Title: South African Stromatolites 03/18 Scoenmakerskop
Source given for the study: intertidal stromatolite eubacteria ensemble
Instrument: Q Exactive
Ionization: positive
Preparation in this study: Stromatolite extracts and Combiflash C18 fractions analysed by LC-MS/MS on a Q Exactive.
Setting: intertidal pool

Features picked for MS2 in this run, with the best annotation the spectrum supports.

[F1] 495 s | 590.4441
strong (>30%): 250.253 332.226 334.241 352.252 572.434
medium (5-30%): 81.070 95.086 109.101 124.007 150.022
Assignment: Likely formula C32H63NO6S ([M+H]+, ion C32H64NO6S+). Likely class: Fatty Acyls.
Annotated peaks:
  572.434: C32H62NO5S+ loss of H2O
  352.252: C17H38NO4S+
  334.241: C17H36NO3S+
  332.226: C17H34NO3S+
  250.253: C17H32N+
  150.022: C4H8NO3S+
  124.007: C2H6NO3S+
  109.101: C8H13+
  95.086: C7H11+
  81.070: C6H9+
Candidates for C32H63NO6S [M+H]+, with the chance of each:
  CC(C)CCCCCCCCCCCC(O)C(CS(=O)(=O)O)NC(=O)C(=O)CCCCCCCCCCC(C)C (19%)
  CCCCCC=CCCCCCCC(O)C(=O)NC(CS(=O)(=O)O)C(O)CCCCCCCCCCCCCC (9%)
  not listed (72%)

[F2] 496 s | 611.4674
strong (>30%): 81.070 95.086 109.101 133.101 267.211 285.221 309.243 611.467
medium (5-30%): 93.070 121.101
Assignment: The ion is C39H63O5+. Likely class: Glycerolipids.
Annotated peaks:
  611.467: C39H63O5+ precursor
  309.243: C19H33O3+
  285.221: C20H29O+
  267.211: C20H27+
  133.101: C10H13+
  109.101: C8H13+
  95.086: C7H11+
  93.070: C7H9+
  81.070: C6H9+

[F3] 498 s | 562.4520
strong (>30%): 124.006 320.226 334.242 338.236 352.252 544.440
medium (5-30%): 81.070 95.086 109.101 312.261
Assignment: Likely formula C31H63NO5S ([M+H]+, ion C31H64NO5S+). Likely class: Fatty Acyls.
Annotated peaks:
  544.440: C31H62NO4S+ loss of H2O
  352.252: C17H38NO4S+
  338.236: C16H36NO4S+
  334.242: C17H36NO3S+
  320.226: C16H34NO3S+
  124.006: C2H6NO3S+
  109.101: C8H13+
  95.086: C7H11+
  81.070: C6H9+
Candidates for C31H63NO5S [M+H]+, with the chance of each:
  3-hydroxy-2-(tetradecanoylamino)heptadecane-1-sulfonic acid, CCCCCCCCCCCCCCC(O)C(CS(=O)(=O)O)NC(=O)CCCCCCCCCCCCC (25%)
  3-hydroxy-2-(pentadecanoylamino)hexadecane-1-sulfonic acid, CCCCCCCCCCCCCCC(=O)NC(CS(=O)(=O)O)C(O)CCCCCCCCCCCCC (16%)
  not listed (59%)

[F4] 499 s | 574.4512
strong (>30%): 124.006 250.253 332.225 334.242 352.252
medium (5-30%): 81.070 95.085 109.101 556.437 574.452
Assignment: The ion is C32H64NO5S+. Likely class: Fatty Acyls.
Annotated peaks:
  574.452: C32H64NO5S+ precursor
  352.252: C17H38NO4S+
  334.242: C17H36NO3S+
  332.225: C17H34NO3S+
  250.253: C17H32N+
  124.006: C2H6NO3S+
  109.101: C8H13+
  95.085: C7H11+
  81.070: C6H9+

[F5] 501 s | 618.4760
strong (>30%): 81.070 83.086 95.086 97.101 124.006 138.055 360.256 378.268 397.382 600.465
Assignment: The ion is C34H68NO6S+. Likely class: Fatty Acyls.
Annotated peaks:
  600.465: C34H66NO5S+ loss of H2O
  378.268: C19H40NO4S+
  360.256: C19H38NO3S+
  138.055: C7H8NO2+
  124.006: C2H6NO3S+
  97.101: C7H13+
  95.086: C7H11+
  83.086: C6H11+
  81.070: C6H9+

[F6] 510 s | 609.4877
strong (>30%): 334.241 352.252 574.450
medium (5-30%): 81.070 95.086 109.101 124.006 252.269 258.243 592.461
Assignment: Likely formula C32H65NO6S ([M+NH4]+, ion C32H69N2O6S+).
Annotated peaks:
  592.461: C32H66NO6S+ loss of NH3
  574.450: C32H64NO5S+ loss of H2O + NH3
  352.252: C17H38NO4S+
  334.241: C17H36NO3S+
  258.243: C15H32NO2+
  252.269: C17H34N+
  124.006: C2H6NO3S+
  109.101: C8H13+
  95.086: C7H11+
  81.070: C6H9+
Candidates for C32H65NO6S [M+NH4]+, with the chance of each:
  CC(C)CCCCCCCCCCCC(O)C(CS(=O)(=O)O)NC(=O)C(O)CCCCCCCCCCC(C)C (18%)
  CCCCCCCCCCCCCCC(O)C(CS(=O)(=O)O)NC(=O)C(O)CCCCCCCCCCCCC (4%)
  not listed (78%)

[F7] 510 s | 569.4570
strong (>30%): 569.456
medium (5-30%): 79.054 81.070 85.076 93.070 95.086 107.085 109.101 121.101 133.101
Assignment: The ion is C37H61O4+. Likely class: Glycerolipids.
Annotated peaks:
  569.456: C37H61O4+ precursor
  133.101: C10H13+
  109.101: C8H13+
  107.085: C8H11+
  95.086: C7H11+
  93.070: C7H9+
  81.070: C6H9+
  79.054: C6H7+

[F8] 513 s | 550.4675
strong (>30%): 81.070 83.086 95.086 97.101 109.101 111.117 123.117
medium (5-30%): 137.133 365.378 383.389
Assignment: Likely formula C30H60O7 ([M+NH4]+, ion C30H64NO7+).
Annotated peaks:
  383.389: C25H51O2+
  137.133: C10H17+
  111.117: C8H15+
  109.101: C8H13+
  97.101: C7H13+
  95.086: C7H11+
  83.086: C6H11+
  81.070: C6H9+

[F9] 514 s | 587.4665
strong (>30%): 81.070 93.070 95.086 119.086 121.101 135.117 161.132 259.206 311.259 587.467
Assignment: The ion is C37H63O5+. Likely class: Glycerolipids.
Annotated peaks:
  587.467: C37H63O5+ precursor
  311.259: C19H35O3+
  259.206: C18H27O+
  161.132: C12H17+
  135.117: C10H15+
  119.086: C9H11+
  95.086: C7H11+
  93.070: C7H9+
  81.070: C6H9+

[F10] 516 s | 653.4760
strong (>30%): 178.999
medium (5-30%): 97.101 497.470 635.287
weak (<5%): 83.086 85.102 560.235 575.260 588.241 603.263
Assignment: No annotation.

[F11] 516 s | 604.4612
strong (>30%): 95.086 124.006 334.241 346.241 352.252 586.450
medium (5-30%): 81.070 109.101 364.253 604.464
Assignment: Likely formula C33H65NO6S ([M+H]+, ion C33H66NO6S+). Likely class: Fatty Acyls.
Annotated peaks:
  604.464: C33H66NO6S+ precursor
  586.450: C33H64NO5S+ loss of H2O
  364.253: C18H38NO4S+
  352.252: C17H38NO4S+
  346.241: C18H36NO3S+
  334.241: C17H36NO3S+
  124.006: C2H6NO3S+
  109.101: C8H13+
  95.086: C7H11+
  81.070: C6H9+
Candidates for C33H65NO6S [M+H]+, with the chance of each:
  CCCCCCCCC=CCCCCC(O)C(=O)NC(CS(=O)(=O)O)C(O)CCCCCCCCCCCCCC (12%)
  not listed (88%)

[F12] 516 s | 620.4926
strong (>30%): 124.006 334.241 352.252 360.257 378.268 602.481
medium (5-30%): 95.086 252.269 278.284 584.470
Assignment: Likely formula C34H69NO6S ([M+H]+, ion C34H70NO6S+). Likely class: Fatty Acyls.
Annotated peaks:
  602.481: C34H68NO5S+ loss of H2O
  584.470: C34H66NO4S+ loss of 2 H2O
  378.268: C19H40NO4S+
  360.257: C19H38NO3S+
  352.252: C17H38NO4S+
  334.241: C17H36NO3S+
  278.284: C19H36N+
  252.269: C17H34N+
  124.006: C2H6NO3S+
  95.086: C7H11+
Candidates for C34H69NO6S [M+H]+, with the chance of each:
  Sulfobacin A, CC(C)CCCCCCCCCCCC(O)CC(=O)NC(CS(=O)(=O)O)C(O)CCCCCCCCCCCC(C)C (41%)
  CCCCCCCCCCCCCCCC(O)C(=O)NC(CS(=O)(=O)O)C(O)CCCCCCCCCCCCCC (8%)
  not listed (51%)

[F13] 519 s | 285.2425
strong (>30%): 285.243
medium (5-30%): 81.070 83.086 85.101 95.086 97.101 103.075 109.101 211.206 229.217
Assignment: The ion is C17H33O3+.
Annotated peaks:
  285.243: C17H33O3+ precursor
  229.217: C14H29O2+ loss of C3H4O
  211.206: C14H27O+ loss of C3H6O2
  109.101: C8H13+
  103.075: C5H11O2+
  97.101: C7H13+
  95.086: C7H11+
  85.101: C6H13+
  83.086: C6H11+
  81.070: C6H9+

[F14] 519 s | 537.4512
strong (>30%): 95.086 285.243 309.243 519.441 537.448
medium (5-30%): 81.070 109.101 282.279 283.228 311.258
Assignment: The ion is C33H61O5+. Likely class: Glycerolipids.
Annotated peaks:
  537.448: C33H61O5+ precursor
  519.441: C33H59O4+ loss of H2O
  311.258: C19H35O3+
  309.243: C19H33O3+
  285.243: C17H33O3+
  283.228: C17H31O3+
  109.101: C8H13+
  95.086: C7H11+
  81.070: C6H9+

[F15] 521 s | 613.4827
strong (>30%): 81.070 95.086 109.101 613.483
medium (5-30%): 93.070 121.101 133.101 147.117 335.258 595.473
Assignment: The ion is C39H65O5+. Likely class: Glycerolipids.
Annotated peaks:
  613.483: C39H65O5+ precursor
  595.473: C39H63O4+ loss of H2O
  335.258: C21H35O3+
  147.117: C11H15+
  133.101: C10H13+
  109.101: C8H13+
  95.086: C7H11+
  93.070: C7H9+
  81.070: C6H9+

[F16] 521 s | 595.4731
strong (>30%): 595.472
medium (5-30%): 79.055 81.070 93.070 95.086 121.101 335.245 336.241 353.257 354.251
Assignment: The ion is C39H63O4+. Likely class: Glycerolipids. Possibly an in-source product of F15.
Annotated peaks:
  595.472: C39H63O4+ precursor
  95.086: C7H11+
  93.070: C7H9+
  81.070: C6H9+
  79.055: C6H7+

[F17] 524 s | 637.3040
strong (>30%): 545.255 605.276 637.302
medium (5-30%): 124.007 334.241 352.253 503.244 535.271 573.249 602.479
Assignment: Likely formula C37H40N4O6 ([M+H]+, ion C37H41N4O6+).
Annotated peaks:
  637.302: C37H41N4O6+ precursor
  605.276: C36H37N4O5+ loss of CH4O
  573.249: C35H33N4O4+ loss of C2H8O2
  545.255: C34H33N4O3+ loss of C3H8O3
  535.271: C33H35N4O3+
  352.253: C23H32N2O+•
  334.241: C23H30N2+•
Candidates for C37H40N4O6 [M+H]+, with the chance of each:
  C=Cc1c(C)c2cc3nc(c(CC(=O)OC)c4nc(cc5[nH]c(cc1[nH]2)c(C)c5CC)C(C)=C4C(=O)OC)C(=CCC(=O)OC)C3C (26%)
  C=Cc1c(C)c2cc3nc(c(CCC(=O)OC)c4nc(cc5[nH]c(cc1[nH]2)c(C)c5CC)C(C)=C4C(=O)OC)C(CCC(=O)O)=C3C (3%)
  not listed (71%)

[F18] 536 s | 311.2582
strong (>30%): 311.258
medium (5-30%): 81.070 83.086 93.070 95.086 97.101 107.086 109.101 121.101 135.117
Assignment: The ion is C19H35O3+.
Annotated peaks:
  311.258: C19H35O3+ precursor
  135.117: C10H15+
  109.101: C8H13+
  107.086: C8H11+
  97.101: C7H13+
  95.086: C7H11+
  93.070: C7H9+
  83.086: C6H11+
  81.070: C6H9+

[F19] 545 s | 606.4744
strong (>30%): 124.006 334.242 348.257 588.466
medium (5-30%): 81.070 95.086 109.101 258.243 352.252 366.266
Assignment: Ion formula probably C33H68NO6S+.
Annotated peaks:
  588.466: C33H66NO5S+ loss of H2O
  366.266: C18H40NO4S+
  352.252: C17H38NO4S+
  348.257: C18H38NO3S+
  334.242: C17H36NO3S+
  258.243: C15H32NO2+
  124.006: C2H6NO3S+
  109.101: C8H13+
  95.086: C7H11+
  81.070: C6H9+

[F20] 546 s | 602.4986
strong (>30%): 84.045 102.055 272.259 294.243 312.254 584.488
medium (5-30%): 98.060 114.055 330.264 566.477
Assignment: Likely formula C34H67NO7 ([M+H]+, ion C34H68NO7+).
Annotated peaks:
  584.488: C34H66NO6+ loss of H2O
  566.477: C34H64NO5+ loss of 2 H2O
  330.264: C18H36NO4+
  312.254: C18H34NO3+
  294.243: C18H32NO2+
  272.259: C16H34NO2+
  114.055: C5H8NO2+
  102.055: C4H8NO2+
  98.060: C5H8NO+
  84.045: C4H6NO+

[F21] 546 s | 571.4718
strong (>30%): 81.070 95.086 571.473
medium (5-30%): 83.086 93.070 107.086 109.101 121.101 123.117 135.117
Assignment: The ion is C37H63O4+. Likely class: Glycerolipids.
Annotated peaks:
  571.473: C37H63O4+ precursor
  135.117: C10H15+
  109.101: C8H13+
  107.086: C8H11+
  95.086: C7H11+
  93.070: C7H9+
  83.086: C6H11+
  81.070: C6H9+

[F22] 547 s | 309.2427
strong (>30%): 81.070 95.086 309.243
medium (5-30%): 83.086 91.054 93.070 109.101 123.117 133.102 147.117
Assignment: The ion is C19H33O3+.
Annotated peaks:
  309.243: C19H33O3+ precursor
  147.117: C11H15+
  133.102: C10H13+
  109.101: C8H13+
  95.086: C7H11+
  93.070: C7H9+
  91.054: C7H7+
  83.086: C6H11+
  81.070: C6H9+

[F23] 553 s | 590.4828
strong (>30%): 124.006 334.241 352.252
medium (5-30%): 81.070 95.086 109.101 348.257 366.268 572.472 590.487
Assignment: C33H67NO5S, [M+H]+: CCCCCCCCCCCCCCCC(O)C(CS(=O)(=O)O)NC(=O)CCCCCCCCCCCCCC or an isomer (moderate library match). Chain, branch and double-bond positions are not determined.
Annotated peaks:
  590.487: C33H68NO5S+ precursor
  572.472: C33H66NO4S+ loss of H2O
  366.268: C18H40NO4S+
  352.252: C17H38NO4S+
  348.257: C18H38NO3S+
  334.241: C17H36NO3S+
  124.006: C2H6NO3S+
  109.101: C8H13+
  95.086: C7H11+
  81.070: C6H9+

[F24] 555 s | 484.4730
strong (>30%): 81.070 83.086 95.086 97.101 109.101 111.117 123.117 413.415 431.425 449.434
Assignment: The ion is C30H62NO3+. Likely class: Fatty Acyls.
Annotated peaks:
  449.434: C30H57O2+ loss of H2O + NH3
  431.425: C30H55O+ loss of 2 H2O + NH3
  413.415: C30H53+ loss of H9NO3
  111.117: C8H15+
  109.101: C8H13+
  97.101: C7H13+
  95.086: C7H11+
  83.086: C6H11+
  81.070: C6H9+

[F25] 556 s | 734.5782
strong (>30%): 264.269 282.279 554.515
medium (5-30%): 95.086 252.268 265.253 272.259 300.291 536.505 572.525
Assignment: Likely formula C40H79NO10 ([M+H]+, ion C40H80NO10+).
Annotated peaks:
  572.525: C34H70NO5+
  554.515: C34H68NO4+
  536.505: C34H66NO3+
  300.291: C18H38NO2+
  282.279: C18H36NO+
  272.259: C16H34NO2+
  265.253: C18H33O+
  264.269: C18H34N+
  252.268: C17H34N+
  95.086: C7H11+

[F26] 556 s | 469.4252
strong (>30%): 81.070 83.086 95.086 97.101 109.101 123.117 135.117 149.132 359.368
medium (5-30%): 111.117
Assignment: Lipid MG 26:1 (C29H56O4, [M+H]+); chains and positions are not fixed.
Annotated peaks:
  359.368: C26H47+
  149.132: C11H17+
  135.117: C10H15+
  111.117: C8H15+
  109.101: C8H13+
  97.101: C7H13+
  95.086: C7H11+
  83.086: C6H11+
  81.070: C6H9+

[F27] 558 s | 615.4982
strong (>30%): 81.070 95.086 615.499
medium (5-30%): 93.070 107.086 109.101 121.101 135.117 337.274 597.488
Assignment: The ion is C39H67O5+.
Annotated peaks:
  615.499: C39H67O5+ precursor
  597.488: C39H65O4+ loss of H2O
  337.274: C21H37O3+
  135.117: C10H15+
  109.101: C8H13+
  107.086: C8H11+
  95.086: C7H11+
  93.070: C7H9+
  81.070: C6H9+

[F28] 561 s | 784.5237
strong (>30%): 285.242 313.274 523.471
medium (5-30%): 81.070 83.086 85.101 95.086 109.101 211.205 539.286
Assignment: Fragments are those of a sulfoquinovosyldiacylglycerol. Mass fits SQDG 14:0_16:0, C39H74O12S, as [M+NH4]+.
Annotated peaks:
  523.471: C33H63O4+
  313.274: C19H37O3+
  285.242: C17H33O3+
  211.205: C14H27O+
  109.101: C8H13+
  95.086: C7H11+
  85.101: C6H13+
  83.086: C6H11+
  81.070: C6H9+

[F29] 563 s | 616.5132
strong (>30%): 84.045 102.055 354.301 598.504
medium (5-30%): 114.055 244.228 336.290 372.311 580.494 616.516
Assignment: Likely formula C35H69NO7 ([M+H]+, ion C35H70NO7+).
Annotated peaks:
  616.516: C35H70NO7+ precursor
  598.504: C35H68NO6+ loss of H2O
  580.494: C35H66NO5+ loss of 2 H2O
  372.311: C21H42NO4+
  354.301: C21H40NO3+
  336.290: C21H38NO2+
  244.228: C14H30NO2+
  114.055: C5H8NO2+
  102.055: C4H8NO2+
  84.045: C4H6NO+

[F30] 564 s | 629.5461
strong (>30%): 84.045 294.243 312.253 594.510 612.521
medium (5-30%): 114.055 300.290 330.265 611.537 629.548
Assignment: Likely formula C36H72N2O6 ([M+H]+, ion C36H73N2O6+).
Annotated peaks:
  629.548: C36H73N2O6+ precursor
  612.521: C36H70NO6+ loss of NH3
  611.537: C36H71N2O5+ loss of H2O
  594.510: C36H68NO5+ loss of H2O + NH3
  330.265: C18H36NO4+
  312.253: C18H34NO3+
  300.290: C18H38NO2+
  294.243: C18H32NO2+
  114.055: C5H8NO2+
  84.045: C4H6NO+

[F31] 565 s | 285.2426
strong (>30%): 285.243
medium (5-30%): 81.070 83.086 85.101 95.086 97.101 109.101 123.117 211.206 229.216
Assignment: The ion is C17H33O3+.
Annotated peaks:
  285.243: C17H33O3+ precursor
  229.216: C14H29O2+ loss of C3H4O
  211.206: C14H27O+ loss of C3H6O2
  109.101: C8H13+
  97.101: C7H13+
  95.086: C7H11+
  85.101: C6H13+
  83.086: C6H11+
  81.070: C6H9+

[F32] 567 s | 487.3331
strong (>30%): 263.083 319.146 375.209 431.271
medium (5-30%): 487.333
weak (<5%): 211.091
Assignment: Likely formula C30H47O3P ([M+H]+, ion C30H48O3P+). Likely class: Benzene and substituted derivatives.
Annotated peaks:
  487.333: C30H48O3P+ precursor
  431.271: C26H40O3P+ loss of C4H8
  375.209: C22H32O3P+
  319.146: C18H24O3P+
  263.083: C14H16O3P+
Candidates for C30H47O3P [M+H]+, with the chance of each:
  CCP(=O)(Oc1ccc(C(C)(C)C)cc1C(C)(C)C)Oc1ccc(C(C)(C)C)cc1C(C)(C)C (in silico) (8%)
  bis(2,4-ditert-butyl-6-methylphenyl) hydrogen phosphite, Cc1cc(C(C)(C)C)cc(C(C)(C)C)c1OP(O)Oc1c(C)cc(C(C)(C)C)cc1C(C)(C)C (6%)
  bis(2,4-ditert-butylphenyl) ethyl phosphite, CCOP(Oc1ccc(C(C)(C)C)cc1C(C)(C)C)Oc1ccc(C(C)(C)C)cc1C(C)(C)C (4%)
  bis(2,6-ditert-butyl-4-methylphenyl) hydrogen phosphite, Cc1cc(C(C)(C)C)c(OP(O)Oc2c(C(C)(C)C)cc(C)cc2C(C)(C)C)c(C(C)(C)C)c1 (4%)
  not listed (78%)

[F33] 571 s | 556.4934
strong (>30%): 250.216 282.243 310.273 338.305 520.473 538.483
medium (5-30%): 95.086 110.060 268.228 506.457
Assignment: Likely formula C33H65NO5 ([M+H]+, ion C33H66NO5+).
Annotated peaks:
  538.483: C33H64NO4+ loss of H2O
  520.473: C33H62NO3+ loss of 2 H2O
  506.457: C32H60NO3+ loss of CH6O2
  338.305: C21H40NO2+
  282.243: C17H32NO2+
  268.228: C16H30NO2+
  250.216: C16H28NO+
  110.060: C6H8NO+
  95.086: C7H11+

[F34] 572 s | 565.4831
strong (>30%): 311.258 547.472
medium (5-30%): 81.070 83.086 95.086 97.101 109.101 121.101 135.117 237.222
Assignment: The ion is C35H65O5+. Likely class: Glycerolipids.
Annotated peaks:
  547.472: C35H63O4+ loss of H2O
  311.258: C19H35O3+
  237.222: C16H29O+
  135.117: C10H15+
  109.101: C8H13+
  97.101: C7H13+
  95.086: C7H11+
  83.086: C6H11+
  81.070: C6H9+

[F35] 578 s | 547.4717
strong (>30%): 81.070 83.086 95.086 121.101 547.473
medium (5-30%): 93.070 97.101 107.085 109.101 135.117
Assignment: The ion is C35H63O4+.
Annotated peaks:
  547.473: C35H63O4+ precursor
  135.117: C10H15+
  109.101: C8H13+
  107.085: C8H11+
  97.101: C7H13+
  95.086: C7H11+
  93.070: C7H9+
  83.086: C6H11+
  81.070: C6H9+

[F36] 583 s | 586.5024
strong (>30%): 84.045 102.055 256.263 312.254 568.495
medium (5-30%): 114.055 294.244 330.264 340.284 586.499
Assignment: Ion formula probably C34H68NO6+.
Annotated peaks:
  586.499: C34H68NO6+ precursor
  568.495: C34H66NO5+ loss of H2O
  340.284: C20H38NO3+
  330.264: C18H36NO4+
  312.254: C18H34NO3+
  294.244: C18H32NO2+
  256.263: C16H34NO+
  114.055: C5H8NO2+
  102.055: C4H8NO2+
  84.045: C4H6NO+

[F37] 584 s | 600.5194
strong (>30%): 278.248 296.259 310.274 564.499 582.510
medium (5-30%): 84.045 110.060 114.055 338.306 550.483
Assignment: The ion is C35H70NO6+.
Annotated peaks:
  582.510: C35H68NO5+ loss of H2O
  564.499: C35H66NO4+ loss of 2 H2O
  550.483: C34H64NO4+ loss of CH6O2
  338.306: C21H40NO2+
  310.274: C19H36NO2+
  296.259: C18H34NO2+
  278.248: C18H32NO+
  114.055: C5H8NO2+
  110.060: C6H8NO+
  84.045: C4H6NO+

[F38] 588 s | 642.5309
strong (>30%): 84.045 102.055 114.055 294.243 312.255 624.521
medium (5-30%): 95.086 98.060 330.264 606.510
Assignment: The ion is C37H72NO7+.
Annotated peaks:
  624.521: C37H70NO6+ loss of H2O
  606.510: C37H68NO5+ loss of 2 H2O
  330.264: C18H36NO4+
  312.255: C18H34NO3+
  294.243: C18H32NO2+
  114.055: C5H8NO2+
  102.055: C4H8NO2+
  98.060: C5H8NO+
  95.086: C7H11+
  84.045: C4H6NO+
